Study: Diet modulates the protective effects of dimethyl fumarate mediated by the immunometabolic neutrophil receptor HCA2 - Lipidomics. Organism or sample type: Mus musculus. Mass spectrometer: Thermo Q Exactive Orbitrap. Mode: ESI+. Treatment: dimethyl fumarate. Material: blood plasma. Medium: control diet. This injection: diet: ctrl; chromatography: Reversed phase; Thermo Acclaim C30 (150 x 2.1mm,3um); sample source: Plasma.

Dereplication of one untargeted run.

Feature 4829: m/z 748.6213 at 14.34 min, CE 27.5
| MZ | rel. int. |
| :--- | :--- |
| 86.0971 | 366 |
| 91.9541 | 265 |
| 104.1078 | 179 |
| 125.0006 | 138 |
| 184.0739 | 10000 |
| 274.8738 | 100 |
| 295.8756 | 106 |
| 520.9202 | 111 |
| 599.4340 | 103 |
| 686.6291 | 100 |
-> ether phosphatidylcholine; PC O-34:0; C42H86NO7P; [M+H]+. Sum composition; the individual chains are not resolved.
Assigned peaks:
- 184.0739 = C5H15NO4P+

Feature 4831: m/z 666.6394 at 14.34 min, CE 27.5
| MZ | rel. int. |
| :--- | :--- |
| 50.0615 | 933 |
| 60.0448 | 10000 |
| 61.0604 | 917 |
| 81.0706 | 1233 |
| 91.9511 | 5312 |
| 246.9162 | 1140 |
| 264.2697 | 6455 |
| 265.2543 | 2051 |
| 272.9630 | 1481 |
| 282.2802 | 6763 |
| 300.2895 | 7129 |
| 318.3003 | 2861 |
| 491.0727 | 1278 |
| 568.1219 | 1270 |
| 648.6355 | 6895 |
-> Ion formula C42H84NO4+; adduct and structure open.
Assigned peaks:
- 60.0448 = C2H6NO+
- 81.0706 = C6H9+
- 264.2697 = C18H34N+
- 265.2543 = C18H33O+
- 282.2802 = C18H36NO+
- 300.2895 = C18H38NO2+
- 318.3003 = C18H40NO3+
- 648.6355 = C42H82NO3+ (H2O lost)

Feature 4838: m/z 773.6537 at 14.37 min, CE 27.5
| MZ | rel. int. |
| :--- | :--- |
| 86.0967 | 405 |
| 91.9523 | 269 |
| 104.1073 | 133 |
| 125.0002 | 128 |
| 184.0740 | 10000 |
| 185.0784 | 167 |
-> [M+H]+ of SM 39:1;O2, C44H89N2O6P (rule-based lipid annotation). Only the total of carbons and double bonds is known.
Assigned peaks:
- 86.0967 = C5H12N+
- 184.0740 = C5H15NO4P+

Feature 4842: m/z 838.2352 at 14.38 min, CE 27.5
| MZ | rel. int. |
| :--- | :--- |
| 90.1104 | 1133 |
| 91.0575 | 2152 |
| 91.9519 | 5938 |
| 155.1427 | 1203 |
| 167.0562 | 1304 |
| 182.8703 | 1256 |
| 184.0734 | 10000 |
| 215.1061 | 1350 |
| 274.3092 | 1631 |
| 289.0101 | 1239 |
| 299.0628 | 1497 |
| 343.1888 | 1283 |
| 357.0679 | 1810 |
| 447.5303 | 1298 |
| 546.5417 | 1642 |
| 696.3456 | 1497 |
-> Not annotated.

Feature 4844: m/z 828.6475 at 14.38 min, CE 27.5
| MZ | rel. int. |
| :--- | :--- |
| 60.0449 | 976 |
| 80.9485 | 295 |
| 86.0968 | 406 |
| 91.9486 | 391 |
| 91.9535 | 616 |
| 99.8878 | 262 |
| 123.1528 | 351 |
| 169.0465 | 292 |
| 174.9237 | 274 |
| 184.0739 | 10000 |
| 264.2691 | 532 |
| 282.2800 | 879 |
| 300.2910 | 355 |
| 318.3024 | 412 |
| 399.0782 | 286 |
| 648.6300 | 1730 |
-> Ion C47H91NO8P+, likely [M+H]+ of C47H90NO8P; structure open.
Assigned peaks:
- 60.0449 = C2H6NO+
- 86.0968 = C5H12N+
- 184.0739 = C5H15NO4P+
- 264.2691 = C18H34N+
- 282.2800 = C18H36NO+
- 318.3024 = C18H40NO3+
- 648.6300 = C42H82NO3+

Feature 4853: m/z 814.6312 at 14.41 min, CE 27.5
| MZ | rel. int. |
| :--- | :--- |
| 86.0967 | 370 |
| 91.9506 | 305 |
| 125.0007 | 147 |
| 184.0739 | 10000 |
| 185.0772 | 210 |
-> Fragments are those of a phosphatidylcholine. Mass fits PC 38:2, C46H88NO8P, as [M+H]+.
Assigned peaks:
- 184.0739 = C5H15NO4P+

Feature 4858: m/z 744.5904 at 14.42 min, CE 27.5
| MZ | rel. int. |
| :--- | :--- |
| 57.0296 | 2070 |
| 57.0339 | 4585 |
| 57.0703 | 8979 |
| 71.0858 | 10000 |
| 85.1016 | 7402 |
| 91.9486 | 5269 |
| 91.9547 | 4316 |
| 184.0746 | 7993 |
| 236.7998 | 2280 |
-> Level 3: PC O-34:2 | C42H82NO7P | [M+H]+. Only the total of carbons and double bonds is known.
Assigned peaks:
- 57.0339 = C3H5O+
- 57.0703 = C4H9+
- 71.0858 = C5H11+
- 85.1016 = C6H13+
- 184.0746 = C5H15NO4P+

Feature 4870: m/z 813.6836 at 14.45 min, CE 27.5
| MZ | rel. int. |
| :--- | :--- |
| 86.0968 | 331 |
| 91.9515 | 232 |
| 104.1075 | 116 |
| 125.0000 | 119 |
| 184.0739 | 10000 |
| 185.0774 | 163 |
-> [M+H]+ of SM 42:2;O2, C47H93N2O6P (rule-based lipid annotation). Sum composition; the individual chains are not resolved.
Assigned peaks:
- 184.0739 = C5H15NO4P+

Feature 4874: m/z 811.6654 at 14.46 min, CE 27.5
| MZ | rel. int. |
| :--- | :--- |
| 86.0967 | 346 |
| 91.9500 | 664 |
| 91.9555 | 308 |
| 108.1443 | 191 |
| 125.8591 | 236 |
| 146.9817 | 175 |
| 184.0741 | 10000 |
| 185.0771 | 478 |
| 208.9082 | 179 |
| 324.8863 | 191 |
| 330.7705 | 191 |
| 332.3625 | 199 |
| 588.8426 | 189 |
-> sphingomyelin; SM 42:3;O2; C47H91N2O6P; [M+H]+. Sum composition; the individual chains are not resolved.
Assigned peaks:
- 184.0741 = C5H15NO4P+

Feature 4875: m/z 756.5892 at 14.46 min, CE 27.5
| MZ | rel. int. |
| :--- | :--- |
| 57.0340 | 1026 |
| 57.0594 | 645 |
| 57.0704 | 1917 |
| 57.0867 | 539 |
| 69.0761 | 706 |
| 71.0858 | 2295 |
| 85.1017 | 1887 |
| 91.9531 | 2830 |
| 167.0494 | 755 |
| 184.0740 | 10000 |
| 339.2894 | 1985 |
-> Ion formula C43H83NO7P+; adduct and structure open. Class: Glycerophospholipids.
Assigned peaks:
- 57.0340 = C3H5O+
- 57.0704 = C4H9+
- 71.0858 = C5H11+
- 85.1017 = C6H13+
- 167.0494 = C12H7O+
- 184.0740 = C5H15NO4P+
- 339.2894 = C21H39O3+

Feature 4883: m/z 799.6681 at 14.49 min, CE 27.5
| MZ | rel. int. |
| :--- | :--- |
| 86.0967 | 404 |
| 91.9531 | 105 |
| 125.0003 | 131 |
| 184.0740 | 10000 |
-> [M+H]+ of SM 41:2;O2, C46H91N2O6P.
Assigned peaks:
- 86.0967 = C5H12N+
- 184.0740 = C5H15NO4P+

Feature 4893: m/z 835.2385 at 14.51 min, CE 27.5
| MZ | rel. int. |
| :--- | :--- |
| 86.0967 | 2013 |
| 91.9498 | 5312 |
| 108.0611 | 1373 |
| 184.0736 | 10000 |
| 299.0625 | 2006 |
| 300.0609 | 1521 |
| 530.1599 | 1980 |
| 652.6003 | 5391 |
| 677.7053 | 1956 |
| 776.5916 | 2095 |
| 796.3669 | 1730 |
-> Unknown.

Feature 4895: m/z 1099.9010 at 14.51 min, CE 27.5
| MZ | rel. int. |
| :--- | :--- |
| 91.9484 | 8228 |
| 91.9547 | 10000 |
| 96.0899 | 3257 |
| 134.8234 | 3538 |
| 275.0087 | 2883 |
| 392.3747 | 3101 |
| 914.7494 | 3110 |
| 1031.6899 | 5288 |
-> No annotation.

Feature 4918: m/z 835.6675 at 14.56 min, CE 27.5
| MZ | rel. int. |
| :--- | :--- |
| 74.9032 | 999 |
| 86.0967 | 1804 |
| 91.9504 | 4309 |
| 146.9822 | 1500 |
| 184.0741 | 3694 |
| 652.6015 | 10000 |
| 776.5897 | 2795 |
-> Ion C47H93N2NaO6P+, likely [M+Na]+ of C47H93N2O6P; structure open. Class: Sphingolipids.
Assigned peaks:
- 86.0967 = C5H12N+
- 146.9822 = C2H5NaO4P+

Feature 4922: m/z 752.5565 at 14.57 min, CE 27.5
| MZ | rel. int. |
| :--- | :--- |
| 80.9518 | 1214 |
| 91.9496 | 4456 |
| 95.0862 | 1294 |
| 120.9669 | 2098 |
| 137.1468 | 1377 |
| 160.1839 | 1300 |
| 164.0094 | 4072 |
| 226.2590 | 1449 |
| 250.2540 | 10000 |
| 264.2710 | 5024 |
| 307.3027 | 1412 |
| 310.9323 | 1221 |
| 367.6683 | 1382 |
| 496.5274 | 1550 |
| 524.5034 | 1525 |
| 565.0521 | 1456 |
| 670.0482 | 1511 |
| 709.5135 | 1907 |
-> [M+Na]+ of PE O-36:2, C41H80NO7P. Another ion of the same compound would help confirm this.
Assigned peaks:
- 95.0862 = C7H11+
- 164.0094 = C2H8NNaO4P+
- 250.2540 = C17H32N+
- 264.2710 = C18H34N+
- 307.3027 = C21H39O+
- 524.5034 = C33H66NO3+
- 709.5135 = C39H75NaO7P+ (C2H5N lost)

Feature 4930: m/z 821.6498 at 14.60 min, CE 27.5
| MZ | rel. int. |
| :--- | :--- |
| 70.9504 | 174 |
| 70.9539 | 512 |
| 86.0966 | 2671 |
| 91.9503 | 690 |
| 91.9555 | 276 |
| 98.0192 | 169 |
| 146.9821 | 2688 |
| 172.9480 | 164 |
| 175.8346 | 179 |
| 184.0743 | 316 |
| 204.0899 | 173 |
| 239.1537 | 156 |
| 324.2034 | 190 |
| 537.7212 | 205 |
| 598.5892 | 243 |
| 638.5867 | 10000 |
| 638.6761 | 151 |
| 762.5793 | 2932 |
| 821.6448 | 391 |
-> [M+Na]+ of SM 41:2;O2, C46H91N2O6P.
Assigned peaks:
- 86.0966 = C5H12N+
- 146.9821 = C2H5NaO4P+
- 762.5793 = C43H82NNaO6P+ (C3H9N lost)
- 821.6448 = precursor

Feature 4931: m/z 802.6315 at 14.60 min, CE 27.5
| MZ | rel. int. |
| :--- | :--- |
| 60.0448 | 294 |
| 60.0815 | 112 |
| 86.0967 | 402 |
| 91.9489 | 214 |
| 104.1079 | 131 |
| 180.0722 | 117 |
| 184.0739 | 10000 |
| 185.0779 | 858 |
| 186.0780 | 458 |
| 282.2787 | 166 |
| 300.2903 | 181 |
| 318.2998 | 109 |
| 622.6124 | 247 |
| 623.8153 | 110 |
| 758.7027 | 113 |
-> PC 37:1, C45H88NO8P, [M+H]+; phosphatidylcholine by its class-specific fragments.
Assigned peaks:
- 86.0967 = C5H12N+
- 184.0739 = C5H15NO4P+

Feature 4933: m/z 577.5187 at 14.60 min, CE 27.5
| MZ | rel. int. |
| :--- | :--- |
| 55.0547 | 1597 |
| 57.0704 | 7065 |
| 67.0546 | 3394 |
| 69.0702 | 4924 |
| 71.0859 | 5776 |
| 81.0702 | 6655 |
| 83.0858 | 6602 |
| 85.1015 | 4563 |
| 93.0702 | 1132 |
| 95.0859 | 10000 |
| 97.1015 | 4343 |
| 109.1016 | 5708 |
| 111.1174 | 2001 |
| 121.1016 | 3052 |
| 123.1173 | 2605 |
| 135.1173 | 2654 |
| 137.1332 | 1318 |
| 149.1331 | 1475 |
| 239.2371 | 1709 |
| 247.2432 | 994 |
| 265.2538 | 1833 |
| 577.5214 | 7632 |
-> Best ion formula, uncertain: C37H69O4+.
Assigned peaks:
- 55.0547 = C4H7+
- 57.0704 = C4H9+
- 67.0546 = C5H7+
- 69.0702 = C5H9+
- 71.0859 = C5H11+
- 81.0702 = C6H9+
- 83.0858 = C6H11+
- 85.1015 = C6H13+
- 93.0702 = C7H9+
- 95.0859 = C7H11+
- 97.1015 = C7H13+
- 109.1016 = C8H13+
- 111.1174 = C8H15+
- 121.1016 = C9H13+
- 123.1173 = C9H15+
- 135.1173 = C10H15+
- 137.1332 = C10H17+
- 149.1331 = C11H17+
- 239.2371 = C16H31O+
- 247.2432 = C18H31+
- 265.2538 = C18H33O+
- 577.5214 = precursor

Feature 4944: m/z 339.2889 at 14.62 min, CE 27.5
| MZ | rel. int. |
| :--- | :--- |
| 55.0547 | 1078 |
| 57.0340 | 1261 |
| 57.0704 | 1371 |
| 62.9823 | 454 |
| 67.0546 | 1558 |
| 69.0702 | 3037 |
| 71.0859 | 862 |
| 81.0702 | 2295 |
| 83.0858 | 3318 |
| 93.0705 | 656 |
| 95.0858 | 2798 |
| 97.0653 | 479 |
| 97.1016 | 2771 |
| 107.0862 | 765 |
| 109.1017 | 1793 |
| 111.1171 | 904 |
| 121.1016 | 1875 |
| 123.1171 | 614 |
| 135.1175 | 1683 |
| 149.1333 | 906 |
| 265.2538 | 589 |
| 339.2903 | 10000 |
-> Ion formula C21H39O3+; adduct and structure open. Class: Glycerolipids. May be an in-source fragment.
Assigned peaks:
- 55.0547 = C4H7+
- 57.0340 = C3H5O+
- 57.0704 = C4H9+
- 67.0546 = C5H7+
- 69.0702 = C5H9+
- 71.0859 = C5H11+
- 81.0702 = C6H9+
- 83.0858 = C6H11+
- 93.0705 = C7H9+
- 95.0858 = C7H11+
- 97.0653 = C6H9O+
- 97.1016 = C7H13+
- 107.0862 = C8H11+
- 109.1017 = C8H13+
- 111.1171 = C8H15+
- 121.1016 = C9H13+
- 123.1171 = C9H15+
- 135.1175 = C10H15+
- 149.1333 = C11H17+
- 265.2538 = C18H33O+ (C3H6O2 lost)
- 339.2903 = precursor

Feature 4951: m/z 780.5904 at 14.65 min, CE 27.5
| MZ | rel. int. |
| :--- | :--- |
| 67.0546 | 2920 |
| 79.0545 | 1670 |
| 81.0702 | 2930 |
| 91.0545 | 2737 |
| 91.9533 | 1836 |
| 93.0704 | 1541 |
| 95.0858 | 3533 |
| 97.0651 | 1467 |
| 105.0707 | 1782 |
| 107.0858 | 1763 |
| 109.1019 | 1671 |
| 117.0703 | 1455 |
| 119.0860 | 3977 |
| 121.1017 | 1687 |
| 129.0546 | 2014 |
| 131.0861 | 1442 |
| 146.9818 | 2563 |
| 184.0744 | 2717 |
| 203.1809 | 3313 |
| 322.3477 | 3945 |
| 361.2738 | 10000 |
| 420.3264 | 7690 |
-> Ion formula C45H83NO7P+; adduct and structure open.
Assigned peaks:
- 67.0546 = C5H7+
- 79.0545 = C6H7+
- 81.0702 = C6H9+
- 91.0545 = C7H7+
- 93.0704 = C7H9+
- 95.0858 = C7H11+
- 97.0651 = C6H9O+
- 105.0707 = C8H9+
- 107.0858 = C8H11+
- 109.1019 = C8H13+
- 117.0703 = C9H9+
- 119.0860 = C9H11+
- 121.1017 = C9H13+
- 129.0546 = C6H9O3+
- 131.0861 = C10H11+
- 184.0744 = C5H15NO4P+
- 203.1809 = C15H23+
- 322.3477 = C22H44N+
- 361.2738 = C23H37O3+
